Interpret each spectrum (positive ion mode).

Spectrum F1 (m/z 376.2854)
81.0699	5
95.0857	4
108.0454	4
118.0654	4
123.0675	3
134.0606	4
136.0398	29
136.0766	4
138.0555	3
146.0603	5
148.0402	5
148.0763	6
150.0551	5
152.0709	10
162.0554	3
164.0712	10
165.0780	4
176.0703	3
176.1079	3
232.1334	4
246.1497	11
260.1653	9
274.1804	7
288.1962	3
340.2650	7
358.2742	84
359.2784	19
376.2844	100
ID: C23H38NO3+; most likely C23H37NO3 as [M+H]+. No structure assigned. Observed at 17.0 min.
Annotated peaks: 81.0699 = C6H9+; 95.0857 = C7H11+; 118.0654 = C8H8N+; 134.0606 = C8H8NO+; 136.0398 = C7H6NO2+; 136.0766 = C8H10NO+; 146.0603 = C9H8NO+; 148.0402 = C8H6NO2+; 148.0763 = C9H10NO+; 150.0551 = C8H8NO2+; 152.0709 = C8H10NO2+; 164.0712 = C9H10NO2+; 232.1334 = C14H18NO2+; 246.1497 = C15H20NO2+; 260.1653 = C16H22NO2+; 274.1804 = C17H24NO2+; 340.2650 = C23H34NO+ (2 H2O lost); 358.2742 = C23H36NO2+ (H2O lost); 376.2844 = C23H38NO3+ (precursor)
Structure candidates for C23H37NO3 [M+H]+, most likely first: 0.13 CCCCCCC=CCCCCCCCCNc1c(O)cccc1C(=O)O (in silico); 0.03 CCCCCCC=CCCCCCCCCNc1cc(C(=O)O)ccc1O (in silico); 0.84 other

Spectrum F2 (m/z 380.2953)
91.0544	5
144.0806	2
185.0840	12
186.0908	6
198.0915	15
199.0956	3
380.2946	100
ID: C26H38NO+; most likely C26H37NO as [M+H]+. No structure assigned. Observed at 17.5 min.
Annotated peaks: 91.0544 = C7H7+; 144.0806 = C10H10N+; 185.0840 = C12H11NO+•; 186.0908 = C12H12NO+; 198.0915 = C13H12NO+; 380.2946 = C26H38NO+ (precursor)
Structure candidates for C26H37NO [M+H]+, most likely first: 0.10 1-prop-2-enyl-2-[(E)-tetradec-1-enyl]quinolin-4-one, C=CCn1c(C=CCCCCCCCCCCCC)cc(=O)c2ccccc21; 0.04 1-cyclopropyl-2-[(E)-tetradec-1-enyl]quinolin-4-one, CCCCCCCCCCCCC=Cc1cc(=O)c2ccccc2n1C1CC1; 0.86 other

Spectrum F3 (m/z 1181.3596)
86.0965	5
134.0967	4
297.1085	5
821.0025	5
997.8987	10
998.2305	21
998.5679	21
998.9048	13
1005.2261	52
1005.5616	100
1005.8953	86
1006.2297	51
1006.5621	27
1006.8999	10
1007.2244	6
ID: Unassigned. Observed at 17.5 min.

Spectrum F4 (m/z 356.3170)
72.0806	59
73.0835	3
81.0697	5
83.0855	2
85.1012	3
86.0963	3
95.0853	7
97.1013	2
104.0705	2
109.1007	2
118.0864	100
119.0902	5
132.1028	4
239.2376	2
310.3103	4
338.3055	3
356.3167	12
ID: C21H42NO3+; most likely C21H41NO3 as [M+H]+. No structure assigned. Likely class: Carboxylic acids and derivatives. Observed at 16.2 min.
Annotated peaks: 72.0806 = C4H10N+; 81.0697 = C6H9+; 95.0853 = C7H11+; 118.0864 = C5H12NO2+; 356.3167 = C21H42NO3+ (precursor)
Structure candidates for C21H41NO3 [M+H]+, most likely first: 0.30 N-Palmitoyl valine, CCCCCCCCCCCCCCCC(=O)NC(C(=O)O)C(C)C; 0.04 2-(hexadecanoylamino)pentanoic acid, CCCCCCCCCCCCCCCC(=O)NC(CCC)C(=O)O; 0.66 other

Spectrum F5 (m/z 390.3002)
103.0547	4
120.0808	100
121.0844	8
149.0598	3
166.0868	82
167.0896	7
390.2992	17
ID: Level 2: Phe-C15:0 | C24H39NO3 | [M+H]+ | CCCCCCCCCCCCCCC(=O)NC(Cc1ccccc1)C(=O)O Chain, branch and double-bond positions are not determined. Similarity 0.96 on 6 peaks. Observed at 16.1 min.
Annotated peaks: 103.0547 = C8H7+; 120.0808 = C8H10N+; 149.0598 = C9H9O2+; 166.0868 = C9H12NO2+; 390.2992 = C24H40NO3+ (precursor)

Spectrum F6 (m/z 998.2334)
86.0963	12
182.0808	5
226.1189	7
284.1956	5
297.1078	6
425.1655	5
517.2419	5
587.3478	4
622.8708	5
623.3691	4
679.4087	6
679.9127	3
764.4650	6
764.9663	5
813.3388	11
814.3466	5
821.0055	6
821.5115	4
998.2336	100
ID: Unknown. Observed at 17.3 min.

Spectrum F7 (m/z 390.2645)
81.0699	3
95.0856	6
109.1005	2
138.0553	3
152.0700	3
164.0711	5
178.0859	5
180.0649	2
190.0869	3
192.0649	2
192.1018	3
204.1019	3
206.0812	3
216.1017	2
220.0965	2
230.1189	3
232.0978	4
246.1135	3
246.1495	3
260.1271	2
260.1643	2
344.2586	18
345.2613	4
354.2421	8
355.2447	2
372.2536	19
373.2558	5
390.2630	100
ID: Composition C23H36NO4+; not identified further. Observed at 16.8 min.
Annotated peaks: 81.0699 = C6H9+; 95.0856 = C7H11+; 109.1005 = C8H13+; 138.0553 = C7H8NO2+; 152.0700 = C8H10NO2+; 164.0711 = C9H10NO2+; 178.0859 = C10H12NO2+; 180.0649 = C9H10NO3+; 190.0869 = C11H12NO2+; 192.0649 = C10H10NO3+; 192.1018 = C11H14NO2+; 204.1019 = C12H14NO2+; 206.0812 = C11H12NO3+; 216.1017 = C13H14NO2+; 220.0965 = C12H14NO3+; 232.0978 = C13H14NO3+; 246.1135 = C14H16NO3+; 246.1495 = C15H20NO2+; 260.1271 = C15H18NO3+; 260.1643 = C16H22NO2+; 344.2586 = C22H34NO2+ (CH2O2 lost); 354.2421 = C23H32NO2+ (2 H2O lost); 372.2536 = C23H34NO3+ (H2O lost); 390.2630 = C23H36NO4+ (precursor)

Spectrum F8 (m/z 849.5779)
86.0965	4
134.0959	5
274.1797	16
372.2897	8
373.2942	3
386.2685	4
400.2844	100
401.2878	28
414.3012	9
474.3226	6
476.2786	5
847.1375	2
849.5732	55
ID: No confident match or formula. Observed at 17.1 min.

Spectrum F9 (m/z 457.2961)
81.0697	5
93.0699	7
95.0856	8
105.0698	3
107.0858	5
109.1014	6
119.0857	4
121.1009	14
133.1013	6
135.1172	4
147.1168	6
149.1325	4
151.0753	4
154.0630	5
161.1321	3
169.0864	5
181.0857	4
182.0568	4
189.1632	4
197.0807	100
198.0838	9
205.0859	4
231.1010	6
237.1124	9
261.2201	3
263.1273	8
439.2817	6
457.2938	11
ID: Best ion formula, uncertain: C28H41O5+. This ion alone may not settle the call. Observed at 16.1 min.
Annotated peaks: 81.0697 = C6H9+; 93.0699 = C7H9+; 95.0856 = C7H11+; 107.0858 = C8H11+; 109.1014 = C8H13+; 119.0857 = C9H11+; 121.1009 = C9H13+; 133.1013 = C10H13+; 147.1168 = C11H15+; 151.0753 = C9H11O2+; 169.0864 = C9H13O3+; 189.1632 = C14H21+; 197.0807 = C10H13O4+; 231.1010 = C14H15O3+; 237.1124 = C13H17O4+; 263.1273 = C15H19O4+; 457.2938 = C28H41O5+ (precursor)

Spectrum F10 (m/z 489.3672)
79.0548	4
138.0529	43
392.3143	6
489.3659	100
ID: C27H50N2NaO4+; most likely C27H50N2O4 as [M+Na]+. No structure assigned. This ion alone may not settle the call. Observed at 16.5 min.
Annotated peaks: 79.0548 = C6H7+; 138.0529 = C5H9NNaO2+; 489.3659 = C27H50N2NaO4+ (precursor)

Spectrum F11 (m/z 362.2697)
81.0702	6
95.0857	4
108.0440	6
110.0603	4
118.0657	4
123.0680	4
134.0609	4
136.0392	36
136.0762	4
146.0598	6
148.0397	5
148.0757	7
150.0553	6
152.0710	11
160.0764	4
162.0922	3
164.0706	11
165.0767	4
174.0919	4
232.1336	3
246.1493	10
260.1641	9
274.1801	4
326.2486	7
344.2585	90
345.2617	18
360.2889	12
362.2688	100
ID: Composition C22H36NO3+; not identified further. Observed at 16.2 min.
Annotated peaks: 81.0702 = C6H9+; 95.0857 = C7H11+; 108.0440 = C6H6NO+; 110.0603 = C6H8NO+; 118.0657 = C8H8N+; 134.0609 = C8H8NO+; 136.0392 = C7H6NO2+; 136.0762 = C8H10NO+; 146.0598 = C9H8NO+; 148.0397 = C8H6NO2+; 148.0757 = C9H10NO+; 150.0553 = C8H8NO2+; 152.0710 = C8H10NO2+; 160.0764 = C10H10NO+; 164.0706 = C9H10NO2+; 174.0919 = C11H12NO+; 246.1493 = C15H20NO2+; 260.1641 = C16H22NO2+; 274.1801 = C17H24NO2+ (C5H12O lost); 326.2486 = C22H32NO+ (2 H2O lost); 344.2585 = C22H34NO2+ (H2O lost); 362.2688 = C22H36NO3+ (precursor)

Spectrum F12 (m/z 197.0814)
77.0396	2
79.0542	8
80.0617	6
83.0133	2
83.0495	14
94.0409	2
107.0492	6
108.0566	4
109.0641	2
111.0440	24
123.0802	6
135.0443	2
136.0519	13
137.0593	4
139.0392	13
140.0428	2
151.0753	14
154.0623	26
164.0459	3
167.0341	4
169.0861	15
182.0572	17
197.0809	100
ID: C10H13O4+; most likely C10H12O4 as [M+H]+. No structure assigned. Observed at 17.4 min.
Annotated peaks: 79.0542 = C6H7+; 83.0133 = C4H3O2+; 83.0495 = C5H7O+; 107.0492 = C7H7O+ (C3H6O3 lost); 108.0566 = C7H8O+•; 109.0641 = C7H9O+ (C3H4O3 lost); 111.0440 = C6H7O2+ (C4H6O2 lost); 123.0802 = C8H11O+ (C2H2O3 lost); 135.0443 = C8H7O2+ (C2H6O2 lost); 136.0519 = C8H8O2+•; 137.0593 = C8H9O2+ (C2H4O2 lost); 139.0392 = C7H7O3+ (C3H6O lost); 151.0753 = C9H11O2+ (CH2O2 lost); 154.0623 = C8H10O3+•; 164.0459 = C9H8O3+•; 167.0341 = C8H7O4+ (C2H6 lost); 169.0861 = C9H13O3+ (CO lost); 182.0572 = C9H10O4+•; 197.0809 = C10H13O4+ (precursor)

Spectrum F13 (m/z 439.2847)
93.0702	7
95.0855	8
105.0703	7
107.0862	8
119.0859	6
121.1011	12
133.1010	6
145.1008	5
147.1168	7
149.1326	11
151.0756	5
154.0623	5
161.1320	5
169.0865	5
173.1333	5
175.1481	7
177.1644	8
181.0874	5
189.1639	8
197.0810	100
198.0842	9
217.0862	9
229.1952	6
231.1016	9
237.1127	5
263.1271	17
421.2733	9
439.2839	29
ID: The ion is best explained as C28H39O4+. Observed at 16.1 min.
Annotated peaks: 93.0702 = C7H9+; 95.0855 = C7H11+; 105.0703 = C8H9+; 107.0862 = C8H11+; 119.0859 = C9H11+; 121.1011 = C9H13+; 133.1010 = C10H13+; 145.1008 = C11H13+; 147.1168 = C11H15+; 149.1326 = C11H17+; 151.0756 = C9H11O2+; 161.1320 = C12H17+; 169.0865 = C9H13O3+; 173.1333 = C13H17+; 175.1481 = C13H19+; 177.1644 = C13H21+; 189.1639 = C14H21+; 197.0810 = C10H13O4+; 217.0862 = C13H13O3+; 229.1952 = C17H25+; 231.1016 = C14H15O3+; 237.1127 = C13H17O4+; 263.1271 = C15H19O4+; 421.2733 = C28H37O3+ (H2O lost); 439.2839 = C28H39O4+ (precursor)

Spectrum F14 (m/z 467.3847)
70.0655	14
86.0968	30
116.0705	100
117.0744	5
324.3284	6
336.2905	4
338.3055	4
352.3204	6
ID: C27H51N2O4+; most likely C27H50N2O4 as [M+H]+. No structure assigned. Likely class: Carboxylic acids and derivatives. Observed at 16.5 min.
Annotated peaks: 70.0655 = C4H8N+; 86.0968 = C5H12N+; 116.0705 = C5H10NO2+; 352.3204 = C22H42NO2+

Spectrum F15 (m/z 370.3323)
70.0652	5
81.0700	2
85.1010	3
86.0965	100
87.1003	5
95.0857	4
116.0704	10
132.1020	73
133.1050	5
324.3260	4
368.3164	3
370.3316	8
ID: C22H44NO3+; most likely C22H43NO3 as [M+H]+. No structure assigned. Likely class: Carboxylic acids and derivatives. Observed at 16.7 min.
Annotated peaks: 70.0652 = C4H8N+; 86.0965 = C5H12N+; 95.0857 = C7H11+; 116.0704 = C5H10NO2+; 132.1020 = C6H14NO2+; 324.3260 = C21H42NO+ (CH2O2 lost); 370.3316 = C22H44NO3+ (precursor)
Structure candidates for C22H43NO3 [M+H]+, most likely first: 0.30 Leu-C16:0, CCCCCCCCCCCCCCCC(=O)NC(CC(C)C)C(=O)O; 0.09 N-Palmitoyl isoleucine, CCCCCCCCCCCCCCCC(=O)NC(C(=O)O)C(C)CC; 0.61 other

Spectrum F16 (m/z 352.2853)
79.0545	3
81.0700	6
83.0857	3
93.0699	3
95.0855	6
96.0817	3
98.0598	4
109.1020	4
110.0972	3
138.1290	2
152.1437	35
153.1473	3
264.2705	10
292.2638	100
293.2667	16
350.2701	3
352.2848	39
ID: Composition C21H38NO3+; not identified further. Observed at 16.9 min.
Annotated peaks: 81.0700 = C6H9+; 95.0855 = C7H11+; 152.1437 = C10H18N+; 292.2638 = C19H34NO+ (C2H4O2 lost); 352.2848 = C21H38NO3+ (precursor)

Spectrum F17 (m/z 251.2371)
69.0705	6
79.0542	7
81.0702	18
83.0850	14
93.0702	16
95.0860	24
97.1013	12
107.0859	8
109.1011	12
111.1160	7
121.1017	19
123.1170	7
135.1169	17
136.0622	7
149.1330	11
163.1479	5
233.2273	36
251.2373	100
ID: Composition C17H31O+; not identified further. Observed at 16.3 min.
Annotated peaks: 69.0705 = C5H9+; 79.0542 = C6H7+; 81.0702 = C6H9+; 83.0850 = C6H11+; 93.0702 = C7H9+; 95.0860 = C7H11+; 97.1013 = C7H13+; 107.0859 = C8H11+; 109.1011 = C8H13+; 111.1160 = C8H15+; 121.1017 = C9H13+; 123.1170 = C9H15+; 135.1169 = C10H15+; 149.1330 = C11H17+; 163.1479 = C12H19+ (C5H12O lost); 233.2273 = C17H29+ (H2O lost); 251.2373 = C17H31O+ (precursor)

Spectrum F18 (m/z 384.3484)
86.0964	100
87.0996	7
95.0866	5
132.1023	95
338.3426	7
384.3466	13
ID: Composition C23H46NO3+; not identified further. Likely class: Carboxylic acids and derivatives. Observed at 17.4 min.
Annotated peaks: 86.0964 = C5H12N+; 132.1023 = C6H14NO2+; 338.3426 = C22H44NO+ (CH2O2 lost); 384.3466 = C23H46NO3+ (precursor)

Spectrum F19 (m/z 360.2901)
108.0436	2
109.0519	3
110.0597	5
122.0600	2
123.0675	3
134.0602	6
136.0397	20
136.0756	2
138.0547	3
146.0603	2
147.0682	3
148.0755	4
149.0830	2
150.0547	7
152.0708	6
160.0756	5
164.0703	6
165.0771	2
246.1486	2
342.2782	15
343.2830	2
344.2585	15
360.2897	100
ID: Composition C23H38NO2+; not identified further. Observed at 16.4 min.
Annotated peaks: 108.0436 = C6H6NO+; 109.0519 = C6H7NO+•; 110.0597 = C6H8NO+; 122.0600 = C7H8NO+; 123.0675 = C7H9NO+•; 134.0602 = C8H8NO+; 136.0397 = C7H6NO2+; 136.0756 = C8H10NO+; 138.0547 = C7H8NO2+; 146.0603 = C9H8NO+; 147.0682 = C9H9NO+•; 148.0755 = C9H10NO+; 149.0830 = C9H11NO+•; 150.0547 = C8H8NO2+; 152.0708 = C8H10NO2+; 160.0756 = C10H10NO+; 164.0703 = C9H10NO2+; 246.1486 = C15H20NO2+; 342.2782 = C23H36NO+ (H2O lost); 344.2585 = C22H34NO2+ (CH4 lost); 360.2897 = C23H38NO2+ (precursor)

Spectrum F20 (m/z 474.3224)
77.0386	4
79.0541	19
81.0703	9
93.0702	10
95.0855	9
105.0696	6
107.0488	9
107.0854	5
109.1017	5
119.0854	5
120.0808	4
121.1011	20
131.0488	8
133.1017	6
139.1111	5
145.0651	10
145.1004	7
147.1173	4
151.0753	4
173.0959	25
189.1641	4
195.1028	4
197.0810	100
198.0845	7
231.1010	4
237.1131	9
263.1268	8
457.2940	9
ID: Best ion formula, uncertain: C28H44NO5+. Observed at 16.1 min.
Annotated peaks: 77.0386 = C6H5+; 79.0541 = C6H7+; 81.0703 = C6H9+; 93.0702 = C7H9+; 95.0855 = C7H11+; 105.0696 = C8H9+; 107.0488 = C7H7O+; 107.0854 = C8H11+; 109.1017 = C8H13+; 119.0854 = C9H11+; 121.1011 = C9H13+; 131.0488 = C9H7O+; 133.1017 = C10H13+; 139.1111 = C9H15O+; 145.0651 = C10H9O+; 145.1004 = C11H13+; 147.1173 = C11H15+; 151.0753 = C9H11O2+; 173.0959 = C12H13O+; 189.1641 = C14H21+; 197.0810 = C10H13O4+; 231.1010 = C14H15O3+; 237.1131 = C13H17O4+; 263.1268 = C15H19O4+; 457.2940 = C28H41O5+ (NH3 lost)

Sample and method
Organism or sample type: Pseudoalteromonas
Instrument: impact II
Study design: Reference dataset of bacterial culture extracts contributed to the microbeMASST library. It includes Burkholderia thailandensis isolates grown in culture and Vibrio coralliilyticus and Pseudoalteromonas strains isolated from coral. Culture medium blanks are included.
Material: bacterial culture from coral isolate
Extract: fresh (wet) material
